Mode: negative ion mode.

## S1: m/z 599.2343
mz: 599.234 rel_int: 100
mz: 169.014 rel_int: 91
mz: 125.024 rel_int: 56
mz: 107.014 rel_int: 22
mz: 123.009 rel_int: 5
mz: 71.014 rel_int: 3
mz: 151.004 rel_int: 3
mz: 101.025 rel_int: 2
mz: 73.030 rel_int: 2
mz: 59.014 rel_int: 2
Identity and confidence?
Ion C28H39O14-, likely [M-H]- of C28H40O14; structure open. (p = 0.98). Collision energy 27.5.
Peak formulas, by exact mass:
  m/z 125.024 C6H5O3-
  m/z 169.014 C7H5O5-
  m/z 599.234 C28H39O14- (precursor)
Possible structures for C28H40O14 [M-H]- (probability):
  CC1=CCC(C(C)(C)OC2OC(COC3OC(CO)C(O)C3OC(=O)c3cc(O)c(O)c(O)c3)C(O)C(O)C2O)CC1, p=0.16
  not listed, p=0.84

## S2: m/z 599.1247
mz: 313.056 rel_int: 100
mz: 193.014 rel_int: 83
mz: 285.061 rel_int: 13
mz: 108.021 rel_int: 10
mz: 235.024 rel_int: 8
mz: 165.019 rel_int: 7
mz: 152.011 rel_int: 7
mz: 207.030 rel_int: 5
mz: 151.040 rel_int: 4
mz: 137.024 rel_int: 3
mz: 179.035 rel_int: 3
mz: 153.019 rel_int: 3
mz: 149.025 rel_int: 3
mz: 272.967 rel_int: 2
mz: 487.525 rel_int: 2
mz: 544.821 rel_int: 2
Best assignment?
Formula C25H28O17 ([M-H]-), rings plus double bonds: 12. No structure assigned. Collision energy 27.5.
Peak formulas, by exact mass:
  m/z 108.021 C6H4O2-•
  m/z 151.040 C8H7O3-
  m/z 165.019 C8H5O4-
  m/z 193.014 C9H5O5-
  m/z 207.030 C10H7O5-
  m/z 235.024 C11H7O6-
  m/z 285.061 C12H13O8-
  m/z 313.056 C13H13O9-

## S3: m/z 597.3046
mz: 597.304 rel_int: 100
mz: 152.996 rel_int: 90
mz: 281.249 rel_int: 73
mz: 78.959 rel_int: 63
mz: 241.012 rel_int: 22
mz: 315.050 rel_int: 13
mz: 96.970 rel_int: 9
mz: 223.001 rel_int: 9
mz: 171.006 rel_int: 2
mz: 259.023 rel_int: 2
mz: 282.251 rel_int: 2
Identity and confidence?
Lipid: LPI 18:1 (C27H51O12P, [M-H]-). Double-bond position and branching are not determined. Collision energy 27.5.
Peak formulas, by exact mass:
  m/z 78.959 O3P-
  m/z 96.970 H2O4P-
  m/z 152.996 C3H6O5P-
  m/z 223.001 C6H8O7P-
  m/z 241.012 C6H10O8P-
  m/z 281.249 C18H33O2-
  m/z 315.050 C9H16O10P-
  m/z 597.304 C27H50O12P- (precursor)

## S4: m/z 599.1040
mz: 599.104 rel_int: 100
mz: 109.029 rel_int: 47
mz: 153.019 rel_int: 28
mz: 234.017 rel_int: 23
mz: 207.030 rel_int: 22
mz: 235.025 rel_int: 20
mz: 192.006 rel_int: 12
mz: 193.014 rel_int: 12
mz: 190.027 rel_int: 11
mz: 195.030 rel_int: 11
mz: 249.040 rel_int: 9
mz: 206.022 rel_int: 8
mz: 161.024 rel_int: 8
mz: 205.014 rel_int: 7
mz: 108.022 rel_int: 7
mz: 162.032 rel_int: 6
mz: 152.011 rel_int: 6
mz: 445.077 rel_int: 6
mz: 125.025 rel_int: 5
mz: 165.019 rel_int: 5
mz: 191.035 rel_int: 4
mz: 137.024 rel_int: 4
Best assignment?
Ion C28H23O15-, likely [M-H]- of C28H24O15; structure open. (p = 1.00). Collision energy 27.5.
Peak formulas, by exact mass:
  m/z 108.022 C6H4O2-•
  m/z 109.029 C6H5O2-
  m/z 125.025 C6H5O3-
  m/z 137.024 C7H5O3-
  m/z 152.011 C7H4O4-•
  m/z 153.019 C7H5O4-
  m/z 161.024 C9H5O3-
  m/z 162.032 C9H6O3-•
  m/z 165.019 C8H5O4-
  m/z 190.027 C10H6O4-•
  m/z 191.035 C10H7O4-
  m/z 193.014 C9H5O5-
  m/z 195.030 C9H7O5-
  m/z 206.022 C10H6O5-•
  m/z 207.030 C10H7O5-
  m/z 234.017 C11H6O6-•
  m/z 235.025 C11H7O6-
  m/z 249.040 C12H9O6-
  m/z 445.077 C21H17O11-
  m/z 599.104 C28H23O15- (precursor)

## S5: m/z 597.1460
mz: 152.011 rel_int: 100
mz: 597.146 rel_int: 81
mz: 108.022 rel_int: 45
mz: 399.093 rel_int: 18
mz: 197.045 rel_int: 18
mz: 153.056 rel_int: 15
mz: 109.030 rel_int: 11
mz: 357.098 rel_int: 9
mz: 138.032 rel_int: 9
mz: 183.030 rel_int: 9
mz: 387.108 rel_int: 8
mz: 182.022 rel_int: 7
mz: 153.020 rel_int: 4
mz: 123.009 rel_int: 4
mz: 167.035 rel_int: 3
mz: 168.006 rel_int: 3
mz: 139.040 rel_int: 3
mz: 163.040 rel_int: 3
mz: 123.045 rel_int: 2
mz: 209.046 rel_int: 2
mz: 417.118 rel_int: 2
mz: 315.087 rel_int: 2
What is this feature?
Ion C26H29O16-, likely [M-H]- of C26H30O16; structure open. (p = 0.99). Collision energy 27.5.
Peak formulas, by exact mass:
  m/z 108.022 C6H4O2-•
  m/z 109.030 C6H5O2-
  m/z 152.011 C7H4O4-•
  m/z 153.020 C7H5O4-
  m/z 153.056 C8H9O3-
  m/z 183.030 C8H7O5-
  m/z 197.045 C9H9O5-
  m/z 357.098 C19H17O7-
  m/z 387.108 C20H19O8-
  m/z 399.093 C17H19O11-
  m/z 597.146 C26H29O16- (precursor)
Possible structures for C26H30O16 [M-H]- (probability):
  COc1cc(C(=O)OCC2(O)COC(OC3C(Oc4ccc(O)c(C(=O)O)c4)OCC(O)C3O)C2O)cc(OC)c1O (in silico), p=0.19
  not listed, p=0.81

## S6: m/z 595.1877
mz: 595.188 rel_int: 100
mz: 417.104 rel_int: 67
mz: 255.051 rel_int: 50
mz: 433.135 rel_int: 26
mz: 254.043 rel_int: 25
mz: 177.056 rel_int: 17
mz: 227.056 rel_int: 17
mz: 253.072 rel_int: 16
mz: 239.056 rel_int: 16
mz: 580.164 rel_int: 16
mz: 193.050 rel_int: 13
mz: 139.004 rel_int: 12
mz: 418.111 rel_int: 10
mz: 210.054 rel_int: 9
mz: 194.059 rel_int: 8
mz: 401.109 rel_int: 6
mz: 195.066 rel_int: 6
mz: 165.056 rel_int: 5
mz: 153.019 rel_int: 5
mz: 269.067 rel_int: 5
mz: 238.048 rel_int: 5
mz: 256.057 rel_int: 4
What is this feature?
Ion formula C24H35O17-; adduct and structure open. (p = 0.98). Collision energy 27.5.
Peak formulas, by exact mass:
  m/z 153.019 C7H5O4-
  m/z 165.056 C9H9O3-
  m/z 177.056 C10H9O3-
  m/z 193.050 C10H9O4-
  m/z 194.059 C10H10O4-•
  m/z 195.066 C10H11O4-
  m/z 210.054 C10H10O5-•
  m/z 227.056 C10H11O6-
  m/z 239.056 C11H11O6-
  m/z 253.072 C12H13O6-
  m/z 254.043 C11H10O7-•
  m/z 255.051 C11H11O7-
  m/z 269.067 C12H13O7-
  m/z 401.109 C17H21O11-
  m/z 417.104 C17H21O12-
  m/z 418.111 C17H22O12-•
  m/z 433.135 C18H25O12-
  m/z 580.164 C23H32O17-•
  m/z 595.188 C24H35O17- (precursor)

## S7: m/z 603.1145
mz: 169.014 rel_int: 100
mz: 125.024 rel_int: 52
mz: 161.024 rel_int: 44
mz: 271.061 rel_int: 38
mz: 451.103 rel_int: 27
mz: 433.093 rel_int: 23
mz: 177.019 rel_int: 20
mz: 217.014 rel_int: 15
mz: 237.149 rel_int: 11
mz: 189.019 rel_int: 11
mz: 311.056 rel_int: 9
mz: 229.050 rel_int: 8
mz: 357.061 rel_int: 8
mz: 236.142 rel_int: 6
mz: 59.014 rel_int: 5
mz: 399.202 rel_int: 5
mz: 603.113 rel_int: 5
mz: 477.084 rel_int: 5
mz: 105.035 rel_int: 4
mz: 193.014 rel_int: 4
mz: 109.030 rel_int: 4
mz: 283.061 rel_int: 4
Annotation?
Ion formula C31H23O13-; adduct and structure open. (p = 1.00). Collision energy 27.5.
Peak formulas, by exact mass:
  m/z 59.014 C2H3O2-
  m/z 125.024 C6H5O3-
  m/z 161.024 C9H5O3-
  m/z 169.014 C7H5O5-
  m/z 177.019 C9H5O4-
  m/z 229.050 C13H9O4-
  m/z 271.061 C15H11O5-
  m/z 311.056 C17H11O6-
  m/z 357.061 C18H13O8-
  m/z 433.093 C24H17O8-
  m/z 451.103 C24H19O9-
  m/z 477.084 C25H17O10-
  m/z 603.113 C31H23O13- (precursor)

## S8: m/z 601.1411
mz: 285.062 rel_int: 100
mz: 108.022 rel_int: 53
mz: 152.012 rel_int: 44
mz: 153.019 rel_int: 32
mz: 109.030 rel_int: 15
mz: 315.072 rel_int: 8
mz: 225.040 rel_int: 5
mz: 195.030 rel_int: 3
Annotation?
C25H29O17- fits the precursor and fragments; [M-H]- of C25H30O17. Structure not assigned. Collision energy 27.5.
Peak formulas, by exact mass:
  m/z 108.022 C6H4O2-•
  m/z 109.030 C6H5O2-
  m/z 152.012 C7H4O4-•
  m/z 153.019 C7H5O4-
  m/z 225.040 C10H9O6-
  m/z 285.062 C12H13O8-
  m/z 315.072 C13H15O9-

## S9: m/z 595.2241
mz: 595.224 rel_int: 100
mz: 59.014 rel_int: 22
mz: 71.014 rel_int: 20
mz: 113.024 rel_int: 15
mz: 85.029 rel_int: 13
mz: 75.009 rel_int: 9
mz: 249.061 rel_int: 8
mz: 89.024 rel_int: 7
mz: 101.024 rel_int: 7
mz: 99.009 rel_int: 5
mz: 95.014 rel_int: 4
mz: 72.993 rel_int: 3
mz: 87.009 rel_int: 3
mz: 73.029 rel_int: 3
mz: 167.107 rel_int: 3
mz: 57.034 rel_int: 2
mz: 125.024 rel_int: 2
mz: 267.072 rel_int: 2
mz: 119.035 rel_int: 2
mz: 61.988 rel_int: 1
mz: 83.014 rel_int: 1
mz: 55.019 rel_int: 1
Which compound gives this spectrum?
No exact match. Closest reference: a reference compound, CC12CCC(C(OC3OC(COC4OCC(O)(CO)C4O)C(O)C(O)C3O)C1)C(C)(C)O2 ([M+HCOO]- 509.2240), shifted by +86.0004 (+C3H2O3). Ion C25H39O16-, neutral C24H38O14. Most simply a malonyl group added, position undetermined. Treat the relationship as a lead only. Collision energy 27.5.
Peak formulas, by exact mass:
  m/z 55.019 C3H3O-
  m/z 57.034 C3H5O-
  m/z 59.014 C2H3O2-
  m/z 71.014 C3H3O2-
  m/z 72.993 C2HO3-
  m/z 73.029 C3H5O2-
  m/z 75.009 C2H3O3-
  m/z 83.014 C4H3O2-
  m/z 85.029 C4H5O2-
  m/z 87.009 C3H3O3-
  m/z 89.024 C3H5O3-
  m/z 95.014 C5H3O2-
  m/z 99.009 C4H3O3-
  m/z 101.024 C4H5O3-
  m/z 113.024 C5H5O3-
  m/z 119.035 C4H7O4-
  m/z 125.024 C6H5O3-
  m/z 595.224 C25H39O16- (precursor)

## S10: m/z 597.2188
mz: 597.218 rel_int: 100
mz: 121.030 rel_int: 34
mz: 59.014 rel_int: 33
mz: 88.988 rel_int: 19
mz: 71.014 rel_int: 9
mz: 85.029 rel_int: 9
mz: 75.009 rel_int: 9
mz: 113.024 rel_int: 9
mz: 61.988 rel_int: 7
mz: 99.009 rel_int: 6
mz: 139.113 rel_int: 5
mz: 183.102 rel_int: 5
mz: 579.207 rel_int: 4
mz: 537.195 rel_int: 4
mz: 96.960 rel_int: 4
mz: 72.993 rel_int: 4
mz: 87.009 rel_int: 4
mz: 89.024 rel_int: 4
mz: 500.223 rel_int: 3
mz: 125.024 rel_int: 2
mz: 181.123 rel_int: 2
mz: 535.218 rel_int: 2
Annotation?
Ion formula C28H37O14-; adduct and structure open. (p = 0.98). Collision energy 27.5.
Peak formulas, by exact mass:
  m/z 59.014 C2H3O2-
  m/z 71.014 C3H3O2-
  m/z 72.993 C2HO3-
  m/z 75.009 C2H3O3-
  m/z 85.029 C4H5O2-
  m/z 87.009 C3H3O3-
  m/z 88.988 C2HO4-
  m/z 89.024 C3H5O3-
  m/z 99.009 C4H3O3-
  m/z 113.024 C5H5O3-
  m/z 121.030 C7H5O2-
  m/z 125.024 C6H5O3-
  m/z 139.113 C9H15O-
  m/z 181.123 C11H17O2-
  m/z 183.102 C10H15O3-
  m/z 535.218 C27H35O11- loss of CH2O3
  m/z 579.207 C28H35O13- loss of H2O
  m/z 597.218 C28H37O14- (precursor)

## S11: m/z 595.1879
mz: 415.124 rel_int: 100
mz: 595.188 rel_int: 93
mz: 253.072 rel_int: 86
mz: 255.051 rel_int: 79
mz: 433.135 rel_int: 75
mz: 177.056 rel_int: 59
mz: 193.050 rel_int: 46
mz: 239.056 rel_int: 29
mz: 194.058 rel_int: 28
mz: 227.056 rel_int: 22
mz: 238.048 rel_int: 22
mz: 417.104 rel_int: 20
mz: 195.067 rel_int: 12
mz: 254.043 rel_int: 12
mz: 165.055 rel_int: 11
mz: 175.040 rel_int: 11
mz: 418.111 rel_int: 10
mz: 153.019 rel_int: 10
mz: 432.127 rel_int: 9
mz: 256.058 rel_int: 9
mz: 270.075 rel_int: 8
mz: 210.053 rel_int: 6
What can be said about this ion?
Ion formula C24H35O17-; adduct and structure open. (p = 0.98). Collision energy 27.5.
Peak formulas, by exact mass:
  m/z 153.019 C7H5O4-
  m/z 165.055 C9H9O3-
  m/z 175.040 C10H7O3-
  m/z 177.056 C10H9O3-
  m/z 193.050 C10H9O4-
  m/z 194.058 C10H10O4-•
  m/z 195.067 C10H11O4-
  m/z 227.056 C10H11O6-
  m/z 238.048 C11H10O6-•
  m/z 239.056 C11H11O6-
  m/z 253.072 C12H13O6-
  m/z 254.043 C11H10O7-•
  m/z 255.051 C11H11O7-
  m/z 415.124 C18H23O11-
  m/z 417.104 C17H21O12-
  m/z 418.111 C17H22O12-•
  m/z 433.135 C18H25O12-
  m/z 595.188 C24H35O17- (precursor)

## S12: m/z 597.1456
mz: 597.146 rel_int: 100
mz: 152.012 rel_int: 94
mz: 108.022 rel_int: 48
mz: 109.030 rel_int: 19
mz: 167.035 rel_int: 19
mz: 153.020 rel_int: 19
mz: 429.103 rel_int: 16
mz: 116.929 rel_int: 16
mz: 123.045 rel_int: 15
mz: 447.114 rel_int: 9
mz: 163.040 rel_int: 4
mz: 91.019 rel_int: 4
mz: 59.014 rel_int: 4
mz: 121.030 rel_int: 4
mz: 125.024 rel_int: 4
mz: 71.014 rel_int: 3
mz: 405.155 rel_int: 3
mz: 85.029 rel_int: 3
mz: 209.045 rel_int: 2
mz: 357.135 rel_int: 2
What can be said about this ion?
Ion C26H29O16-, likely [M-H]- of C26H30O16; structure open. (p = 0.99). Collision energy 27.5.
Peak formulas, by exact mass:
  m/z 59.014 C2H3O2-
  m/z 108.022 C6H4O2-•
  m/z 109.030 C6H5O2-
  m/z 121.030 C7H5O2-
  m/z 123.045 C7H7O2-
  m/z 125.024 C6H5O3-
  m/z 152.012 C7H4O4-•
  m/z 153.020 C7H5O4-
  m/z 163.040 C9H7O3-
  m/z 167.035 C8H7O4-
  m/z 429.103 C18H21O12-
  m/z 447.114 C18H23O13-
  m/z 597.146 C26H29O16- (precursor)
Possible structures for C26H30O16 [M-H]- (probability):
  COc1cc(C(=O)OCC2(O)COC(OC3C(Oc4ccc(O)c(C(=O)O)c4)OC(CO)C(O)C3O)C2O)ccc1O (in silico), p=0.16
  not listed, p=0.84

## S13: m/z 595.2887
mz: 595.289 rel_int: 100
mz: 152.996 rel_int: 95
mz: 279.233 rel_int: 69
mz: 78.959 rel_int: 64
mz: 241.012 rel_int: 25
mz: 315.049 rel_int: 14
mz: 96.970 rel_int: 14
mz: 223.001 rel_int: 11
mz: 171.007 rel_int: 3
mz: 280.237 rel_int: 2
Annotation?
Lipid: LPI 18:2 (C27H49O12P, [M-H]-). The chain is known only by its carbons and double bonds. Collision energy 27.5.
Peak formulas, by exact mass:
  m/z 78.959 O3P-
  m/z 96.970 H2O4P-
  m/z 152.996 C3H6O5P-
  m/z 223.001 C6H8O7P-
  m/z 241.012 C6H10O8P-
  m/z 279.233 C18H31O2-
  m/z 315.049 C9H16O10P-
  m/z 595.289 C27H48O12P- (precursor)

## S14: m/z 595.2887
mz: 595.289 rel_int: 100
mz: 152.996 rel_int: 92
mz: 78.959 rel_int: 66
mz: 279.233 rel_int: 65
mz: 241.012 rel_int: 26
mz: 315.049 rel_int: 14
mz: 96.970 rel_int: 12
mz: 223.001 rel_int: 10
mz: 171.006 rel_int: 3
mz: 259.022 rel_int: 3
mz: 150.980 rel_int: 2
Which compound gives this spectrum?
Lipid: LPI 18:2 (C27H49O12P, [M-H]-). Collision energy 27.5.
Peak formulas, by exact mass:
  m/z 78.959 O3P-
  m/z 96.970 H2O4P-
  m/z 152.996 C3H6O5P-
  m/z 223.001 C6H8O7P-
  m/z 241.012 C6H10O8P-
  m/z 279.233 C18H31O2-
  m/z 315.049 C9H16O10P-
  m/z 595.289 C27H48O12P- (precursor)

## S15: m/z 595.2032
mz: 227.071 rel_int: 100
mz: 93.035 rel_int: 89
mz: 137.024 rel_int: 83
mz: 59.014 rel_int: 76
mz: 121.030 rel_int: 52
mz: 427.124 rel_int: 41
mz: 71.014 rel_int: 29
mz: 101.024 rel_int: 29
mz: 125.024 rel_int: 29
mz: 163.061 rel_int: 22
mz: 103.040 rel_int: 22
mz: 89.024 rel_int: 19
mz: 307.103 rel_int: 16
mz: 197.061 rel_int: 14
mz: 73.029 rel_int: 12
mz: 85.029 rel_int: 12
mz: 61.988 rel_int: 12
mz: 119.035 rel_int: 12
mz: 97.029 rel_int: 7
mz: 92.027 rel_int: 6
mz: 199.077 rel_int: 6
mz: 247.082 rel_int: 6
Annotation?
Ion formula C28H35O14-; adduct and structure open. (p = 0.99). Collision energy 27.5.
Peak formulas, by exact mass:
  m/z 59.014 C2H3O2-
  m/z 71.014 C3H3O2-
  m/z 73.029 C3H5O2-
  m/z 85.029 C4H5O2-
  m/z 89.024 C3H5O3-
  m/z 93.035 C6H5O-
  m/z 97.029 C5H5O2-
  m/z 101.024 C4H5O3-
  m/z 103.040 C4H7O3-
  m/z 119.035 C4H7O4-
  m/z 121.030 C7H5O2-
  m/z 125.024 C6H5O3-
  m/z 137.024 C7H5O3-
  m/z 163.061 C6H11O5-
  m/z 197.061 C13H9O2-
  m/z 199.077 C13H11O2-
  m/z 227.071 C14H11O3-
  m/z 247.082 C10H15O7-
  m/z 307.103 C12H19O9-
  m/z 427.124 C19H23O11-

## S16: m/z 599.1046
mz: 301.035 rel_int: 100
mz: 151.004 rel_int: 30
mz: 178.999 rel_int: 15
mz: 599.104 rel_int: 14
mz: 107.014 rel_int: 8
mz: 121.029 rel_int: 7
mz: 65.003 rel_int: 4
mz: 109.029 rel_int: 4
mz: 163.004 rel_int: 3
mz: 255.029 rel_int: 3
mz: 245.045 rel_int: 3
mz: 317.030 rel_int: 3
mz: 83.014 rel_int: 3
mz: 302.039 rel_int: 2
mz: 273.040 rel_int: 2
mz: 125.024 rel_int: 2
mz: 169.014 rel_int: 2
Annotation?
2''-O-Galloylquercitrin, C28H24O15, [M-H]-, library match (level 2). SMILES C(=O)(OC1C(Oc2c(-c3ccc(O)c(O)c3)oc3cc(O)cc(O)c3c2=O)OC(C)C(O)C1O)c1cc(O)c(O)c(O)c1 Ambiguous: 3''-Galloylquercitrin (CC1OC(Oc2c(-c3ccc(O)c(O)c3)oc3cc(O)cc(O)c3c2=O)C(O)C(OC(=O)c2cc(O)c(O)c(O)c2)C1O) fits too. Collision energy 27.5.
Peak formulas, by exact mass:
  m/z 65.003 C4HO-
  m/z 83.014 C4H3O2-
  m/z 109.029 C6H5O2-
  m/z 121.029 C7H5O2-
  m/z 125.024 C6H5O3-
  m/z 169.014 C7H5O5-
  m/z 245.045 C13H9O5-
  m/z 273.040 C14H9O6-
  m/z 301.035 C15H9O7-
  m/z 599.104 C28H23O15- (precursor)

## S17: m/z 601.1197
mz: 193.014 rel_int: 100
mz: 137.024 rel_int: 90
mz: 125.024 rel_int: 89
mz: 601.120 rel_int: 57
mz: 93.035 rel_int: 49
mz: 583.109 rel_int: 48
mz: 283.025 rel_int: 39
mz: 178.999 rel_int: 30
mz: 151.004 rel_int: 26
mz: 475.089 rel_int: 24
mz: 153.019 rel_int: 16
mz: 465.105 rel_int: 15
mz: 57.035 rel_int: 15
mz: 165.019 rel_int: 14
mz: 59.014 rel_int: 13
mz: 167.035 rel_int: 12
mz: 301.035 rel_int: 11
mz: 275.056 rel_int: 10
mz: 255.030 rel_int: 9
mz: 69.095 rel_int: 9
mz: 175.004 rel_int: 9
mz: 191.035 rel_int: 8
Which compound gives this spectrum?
Ion C28H25O15-, likely [M-H]- of C28H26O15; structure open. (p = 0.99). Collision energy 27.5.
Peak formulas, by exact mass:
  m/z 57.035 C3H5O-
  m/z 59.014 C2H3O2-
  m/z 93.035 C6H5O-
  m/z 125.024 C6H5O3-
  m/z 137.024 C7H5O3-
  m/z 153.019 C7H5O4-
  m/z 165.019 C8H5O4-
  m/z 167.035 C8H7O4-
  m/z 191.035 C10H7O4-
  m/z 193.014 C9H5O5-
  m/z 275.056 C14H11O6-
  m/z 301.035 C15H9O7-
  m/z 465.105 C21H21O12-
  m/z 475.089 C22H19O12-
  m/z 583.109 C28H23O14- loss of H2O
  m/z 601.120 C28H25O15- (precursor)

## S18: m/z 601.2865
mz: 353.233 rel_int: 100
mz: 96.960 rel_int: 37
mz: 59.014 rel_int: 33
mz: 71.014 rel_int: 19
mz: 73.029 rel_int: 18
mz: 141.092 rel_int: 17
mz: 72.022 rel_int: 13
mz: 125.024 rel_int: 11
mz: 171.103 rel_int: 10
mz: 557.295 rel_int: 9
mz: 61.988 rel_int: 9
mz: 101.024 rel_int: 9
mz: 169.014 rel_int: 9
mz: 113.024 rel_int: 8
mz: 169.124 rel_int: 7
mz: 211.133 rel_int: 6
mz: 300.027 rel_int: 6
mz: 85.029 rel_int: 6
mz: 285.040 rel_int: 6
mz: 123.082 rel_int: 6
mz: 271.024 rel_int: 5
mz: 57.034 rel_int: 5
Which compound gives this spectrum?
Ion C29H45O13-, likely [M-H]- of C29H46O13; structure open. (p = 0.91). Collision energy 27.5.
Peak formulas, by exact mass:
  m/z 57.034 C3H5O-
  m/z 59.014 C2H3O2-
  m/z 71.014 C3H3O2-
  m/z 73.029 C3H5O2-
  m/z 85.029 C4H5O2-
  m/z 101.024 C4H5O3-
  m/z 113.024 C5H5O3-
  m/z 123.082 C8H11O-
  m/z 125.024 C6H5O3-
  m/z 141.092 C8H13O2-
  m/z 169.014 C7H5O5-
  m/z 169.124 C10H17O2-
  m/z 171.103 C9H15O3-
  m/z 285.040 C15H9O6-
  m/z 353.233 C20H33O5-

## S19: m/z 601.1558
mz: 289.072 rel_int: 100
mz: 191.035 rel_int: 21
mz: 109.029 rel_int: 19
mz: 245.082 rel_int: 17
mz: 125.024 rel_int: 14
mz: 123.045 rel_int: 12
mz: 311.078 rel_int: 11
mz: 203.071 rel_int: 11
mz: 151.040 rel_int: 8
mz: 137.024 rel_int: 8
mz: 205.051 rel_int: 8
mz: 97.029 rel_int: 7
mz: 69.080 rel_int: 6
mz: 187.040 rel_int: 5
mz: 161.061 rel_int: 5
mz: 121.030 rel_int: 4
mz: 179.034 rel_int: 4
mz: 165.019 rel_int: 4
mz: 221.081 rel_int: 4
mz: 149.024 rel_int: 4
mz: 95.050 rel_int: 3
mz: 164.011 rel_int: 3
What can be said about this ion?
Ion C29H29O14-, likely [M+HCOO]- of C28H28O12; structure open. (p = 0.82). Collision energy 27.5.
Peak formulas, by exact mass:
  m/z 97.029 C5H5O2-
  m/z 109.029 C6H5O2-
  m/z 123.045 C7H7O2-
  m/z 125.024 C6H5O3-
  m/z 137.024 C7H5O3-
  m/z 151.040 C8H7O3-
  m/z 161.061 C10H9O2-
  m/z 187.040 C11H7O3-
  m/z 191.035 C10H7O4-
  m/z 203.071 C12H11O3-
  m/z 205.051 C11H9O4-
  m/z 245.082 C14H13O4-
  m/z 289.072 C15H13O6-
  m/z 311.078 C14H15O8-
Possible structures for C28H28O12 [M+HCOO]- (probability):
  O=C(OCC1OC(Oc2cc(O)c3c(c2)OC(c2ccc(O)c(O)c2)C(O)C3)C(O)C(O)C1O)c1ccccc1 (in silico), p=0.10
  not listed, p=0.90

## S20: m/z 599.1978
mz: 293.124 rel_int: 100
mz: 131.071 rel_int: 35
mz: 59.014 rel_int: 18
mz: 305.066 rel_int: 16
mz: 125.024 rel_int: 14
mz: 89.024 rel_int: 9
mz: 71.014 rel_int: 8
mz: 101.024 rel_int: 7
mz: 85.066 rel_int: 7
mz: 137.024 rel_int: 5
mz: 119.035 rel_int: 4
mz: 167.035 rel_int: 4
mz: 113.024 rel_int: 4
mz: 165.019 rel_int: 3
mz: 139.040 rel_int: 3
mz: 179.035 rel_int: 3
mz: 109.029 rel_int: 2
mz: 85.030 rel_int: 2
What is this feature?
Best ion formula, uncertain: C27H35O15-. (p = 0.85). Collision energy 27.5.
Peak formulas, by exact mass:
  m/z 59.014 C2H3O2-
  m/z 71.014 C3H3O2-
  m/z 85.066 C5H9O-
  m/z 89.024 C3H5O3-
  m/z 101.024 C4H5O3-
  m/z 125.024 C6H5O3-
  m/z 131.071 C6H11O3-
  m/z 137.024 C7H5O3-
  m/z 293.124 C12H21O8-
  m/z 305.066 C15H13O7-

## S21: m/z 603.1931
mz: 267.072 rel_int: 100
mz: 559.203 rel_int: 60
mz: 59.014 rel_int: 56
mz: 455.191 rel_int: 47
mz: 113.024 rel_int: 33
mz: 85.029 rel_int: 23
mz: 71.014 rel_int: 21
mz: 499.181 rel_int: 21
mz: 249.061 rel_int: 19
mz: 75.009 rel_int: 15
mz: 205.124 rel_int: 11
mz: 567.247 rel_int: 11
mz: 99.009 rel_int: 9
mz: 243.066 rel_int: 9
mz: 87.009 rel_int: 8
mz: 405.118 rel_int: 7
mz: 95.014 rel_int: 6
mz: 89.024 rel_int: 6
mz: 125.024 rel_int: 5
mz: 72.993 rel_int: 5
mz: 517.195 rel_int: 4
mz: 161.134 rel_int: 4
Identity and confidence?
Ion C26H35O16-, likely [M-H]- of C26H36O16; structure open. (p = 0.97). Collision energy 27.5.
Peak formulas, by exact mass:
  m/z 59.014 C2H3O2-
  m/z 71.014 C3H3O2-
  m/z 72.993 C2HO3-
  m/z 75.009 C2H3O3-
  m/z 85.029 C4H5O2-
  m/z 87.009 C3H3O3-
  m/z 89.024 C3H5O3-
  m/z 95.014 C5H3O2-
  m/z 99.009 C4H3O3-
  m/z 113.024 C5H5O3-
  m/z 125.024 C6H5O3-
  m/z 205.124 C13H17O2-
  m/z 243.066 C14H11O4-
  m/z 249.061 C9H13O8-
  m/z 267.072 C9H15O9-
  m/z 455.191 C22H31O10-
  m/z 499.181 C23H31O12-
  m/z 559.203 C25H35O14- loss of CO2

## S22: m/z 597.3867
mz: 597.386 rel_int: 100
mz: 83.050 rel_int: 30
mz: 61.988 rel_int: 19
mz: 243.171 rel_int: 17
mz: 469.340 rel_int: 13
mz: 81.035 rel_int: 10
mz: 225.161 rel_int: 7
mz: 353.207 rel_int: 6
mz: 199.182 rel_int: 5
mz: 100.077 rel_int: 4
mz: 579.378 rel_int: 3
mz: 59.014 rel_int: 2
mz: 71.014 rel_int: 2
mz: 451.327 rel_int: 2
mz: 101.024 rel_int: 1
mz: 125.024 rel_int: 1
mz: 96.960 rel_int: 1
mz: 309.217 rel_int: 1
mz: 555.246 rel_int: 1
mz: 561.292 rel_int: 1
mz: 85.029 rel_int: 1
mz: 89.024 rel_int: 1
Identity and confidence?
Ion formula C30H53N4O8-; adduct and structure open. Likely class: Fatty Acyls. (p = 1.00). Collision energy 27.5.
Peak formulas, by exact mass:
  m/z 59.014 C2H3O2-
  m/z 71.014 C3H3O2-
  m/z 81.035 C5H5O-
  m/z 83.050 C5H7O-
  m/z 100.077 C5H10NO-
  m/z 101.024 C4H5O3-
  m/z 125.024 C6H5O3-
  m/z 199.182 C11H23N2O-
  m/z 225.161 C12H21N2O2-
  m/z 243.171 C12H23N2O3-
  m/z 451.327 C23H47O8-
  m/z 469.340 C24H45N4O5-
  m/z 579.378 C30H51N4O7- loss of H2O
  m/z 597.386 C30H53N4O8- (precursor)

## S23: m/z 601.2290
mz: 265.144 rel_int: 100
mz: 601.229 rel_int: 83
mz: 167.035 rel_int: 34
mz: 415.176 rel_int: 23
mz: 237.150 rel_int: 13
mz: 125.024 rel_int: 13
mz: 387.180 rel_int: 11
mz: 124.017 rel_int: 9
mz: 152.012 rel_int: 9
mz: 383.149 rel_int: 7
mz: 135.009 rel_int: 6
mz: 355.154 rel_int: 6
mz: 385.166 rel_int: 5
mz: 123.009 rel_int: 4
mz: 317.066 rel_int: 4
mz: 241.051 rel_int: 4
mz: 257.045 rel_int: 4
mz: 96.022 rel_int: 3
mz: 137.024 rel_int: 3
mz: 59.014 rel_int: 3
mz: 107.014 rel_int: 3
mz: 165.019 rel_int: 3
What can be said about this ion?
Ion C31H37O12-, likely [M-H]- of C31H38O12; structure open. (p = 0.97). Collision energy 27.5.
Peak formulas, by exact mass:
  m/z 125.024 C6H5O3-
  m/z 167.035 C8H7O4-
  m/z 237.150 C14H21O3-
  m/z 265.144 C15H21O4-
  m/z 317.066 C16H13O7-
  m/z 355.154 C21H23O5-
  m/z 383.149 C22H23O6-
  m/z 385.166 C22H25O6-
  m/z 415.176 C23H27O7-
  m/z 601.229 C31H37O12- (precursor)

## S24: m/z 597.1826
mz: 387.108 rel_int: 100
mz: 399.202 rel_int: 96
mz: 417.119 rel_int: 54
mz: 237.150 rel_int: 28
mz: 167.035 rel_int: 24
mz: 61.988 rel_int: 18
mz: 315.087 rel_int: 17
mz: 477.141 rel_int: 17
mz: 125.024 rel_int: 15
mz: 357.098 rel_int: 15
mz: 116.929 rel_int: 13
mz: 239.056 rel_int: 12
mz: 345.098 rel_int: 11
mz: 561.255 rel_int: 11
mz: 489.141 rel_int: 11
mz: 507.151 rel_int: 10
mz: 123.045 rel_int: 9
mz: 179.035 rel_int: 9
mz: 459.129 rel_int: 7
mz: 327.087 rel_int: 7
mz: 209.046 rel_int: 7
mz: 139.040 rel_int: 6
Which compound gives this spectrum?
Ion formula C27H33O15-; adduct and structure open. (p = 1.00). Collision energy 27.5.
Peak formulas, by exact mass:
  m/z 123.045 C7H7O2-
  m/z 125.024 C6H5O3-
  m/z 139.040 C7H7O3-
  m/z 167.035 C8H7O4-
  m/z 179.035 C9H7O4-
  m/z 209.046 C10H9O5-
  m/z 237.150 C14H21O3-
  m/z 239.056 C11H11O6-
  m/z 315.087 C17H15O6-
  m/z 327.087 C18H15O6-
  m/z 345.098 C18H17O7-
  m/z 357.098 C19H17O7-
  m/z 387.108 C20H19O8-
  m/z 417.119 C21H21O9-
  m/z 459.129 C23H23O10-
  m/z 477.141 C23H25O11-
  m/z 489.141 C24H25O11-
  m/z 507.151 C24H27O12- loss of C3H6O3

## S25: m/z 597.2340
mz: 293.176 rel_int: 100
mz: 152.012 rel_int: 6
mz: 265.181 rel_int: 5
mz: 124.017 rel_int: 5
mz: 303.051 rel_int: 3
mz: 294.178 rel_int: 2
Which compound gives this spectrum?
Formula C32H38O11 ([M-H]-), rings plus double bonds: 14. No structure assigned. Collision energy 27.5.
Peak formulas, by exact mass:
  m/z 265.181 C16H25O3-
  m/z 293.176 C17H25O4-

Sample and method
Species named by the depositors: Ardisia japonica
Acquired on: Q Exactive
Dataset: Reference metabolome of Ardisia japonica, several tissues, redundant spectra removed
